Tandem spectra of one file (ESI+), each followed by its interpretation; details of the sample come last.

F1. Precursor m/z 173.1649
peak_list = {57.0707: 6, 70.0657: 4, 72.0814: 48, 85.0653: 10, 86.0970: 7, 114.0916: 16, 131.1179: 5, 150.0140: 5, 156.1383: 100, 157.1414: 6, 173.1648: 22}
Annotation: C9H21N2O+; most likely C9H20N2O as [M+H]+. No structure assigned. Class: Carboximidic acids and derivatives. Estimated probability 0.98. Retention time: 0.6 min.
Annotated peaks: 57.0707 = C4H9+; 70.0657 = C4H8N+; 72.0814 = C4H10N+; 85.0653 = C5H9O+ loss of C4H12N2; 86.0970 = C5H12N+ loss of C4H9NO; 114.0916 = C6H12NO+ loss of C3H9N; 131.1179 = C6H15N2O+ loss of C3H6; 156.1383 = C9H18NO+ loss of NH3; 173.1648 = precursor

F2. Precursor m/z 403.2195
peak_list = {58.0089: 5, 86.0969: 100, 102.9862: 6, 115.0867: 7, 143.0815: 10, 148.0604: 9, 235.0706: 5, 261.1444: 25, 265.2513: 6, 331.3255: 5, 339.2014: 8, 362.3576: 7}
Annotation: C17H31N4O7+; most likely C17H30N4O7 as [M+H]+. No structure assigned. Class: Polypeptides. Estimated probability 0.97. Retention time: 0.6 min.
Annotated peaks: 86.0969 = C5H12N+; 115.0867 = C5H11N2O+; 143.0815 = C6H11N2O2+; 148.0604 = C5H10NO4+; 261.1444 = C11H21N2O5+

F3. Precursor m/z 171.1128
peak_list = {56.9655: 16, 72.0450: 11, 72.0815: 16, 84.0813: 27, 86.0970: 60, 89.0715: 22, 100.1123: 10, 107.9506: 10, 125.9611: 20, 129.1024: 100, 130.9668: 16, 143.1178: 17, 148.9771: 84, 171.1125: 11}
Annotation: Composition C8H15N2O2+; not identified further. Estimated probability 1.00. Retention time: 0.6 min.
Annotated peaks: 72.0450 = C3H6NO+ loss of C5H9NO; 72.0815 = C4H10N+ loss of C4H5NO2; 84.0813 = C5H10N+ loss of C3H5NO2; 86.0970 = C5H12N+ loss of C3H3NO2; 89.0715 = C3H9N2O+ loss of C5H6O; 100.1123 = C6H14N+ loss of C2HNO2; 129.1024 = C6H13N2O+ loss of C2H2O; 143.1178 = C7H15N2O+ loss of CO; 171.1125 = precursor

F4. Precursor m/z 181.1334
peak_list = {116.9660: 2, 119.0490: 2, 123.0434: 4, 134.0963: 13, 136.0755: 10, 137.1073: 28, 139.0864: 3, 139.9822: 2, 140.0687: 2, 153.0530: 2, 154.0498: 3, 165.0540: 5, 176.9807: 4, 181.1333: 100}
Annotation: Composition C10H17N2O+; not identified further. Estimated probability 0.99. Retention time: 0.6 min.
Annotated peaks: 134.0963 = C9H12N+ loss of CH5NO; 136.0755 = C8H10NO+ loss of C2H7N; 137.1073 = C8H13N2+ loss of C2H4O; 139.0864 = C7H11N2O+ loss of C3H6; 181.1333 = precursor
Candidates for C10H13NO [M+NH4]+, with the chance of each: Methcathinone, CNC(C)C(=O)c1ccccc1: 15%; something else: 85%

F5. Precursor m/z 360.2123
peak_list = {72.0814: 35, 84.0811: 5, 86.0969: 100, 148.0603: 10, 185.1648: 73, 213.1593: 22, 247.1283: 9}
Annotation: C16H30N3O6+; most likely C16H29N3O6 as [M+H]+. No structure assigned. Estimated probability 0.98. Retention time: 0.6 min.
Annotated peaks: 72.0814 = C4H10N+; 84.0811 = C5H10N+; 86.0969 = C5H12N+; 148.0603 = C5H10NO4+; 185.1648 = C10H21N2O+; 213.1593 = C11H21N2O2+; 247.1283 = C10H19N2O5+
Candidates for C16H29N3O6 [M+H]+, with the chance of each: Ile-Val-Glu, CCC(C)C(N)C(=O)NC(C(=O)NC(CCC(=O)O)C(=O)O)C(C)C: 48%; Leu-Val-Glu, CC(C)CC(N)C(=O)NC(C(=O)NC(CCC(=O)O)C(=O)O)C(C)C: 6%; Val-Ile-Glu, CCC(C)C(NC(=O)C(N)C(C)C)C(=O)NC(CCC(=O)O)C(=O)O: 4%; something else: 42%

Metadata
Source: Rattus norvegicus
Mass spectrometer: Q Exactive
Time: time point 3
Method: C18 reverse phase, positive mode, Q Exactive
Extract: methanol-water methanol-water (1:1)
Sleep: sleep deprivation
Strain: Sprague Dawley
Treatment: control diet
Material: feces
Latitude and longitude as deposited: 42.06 N, 87.67 W
Data set: ONR Primary - Stool and Plasma
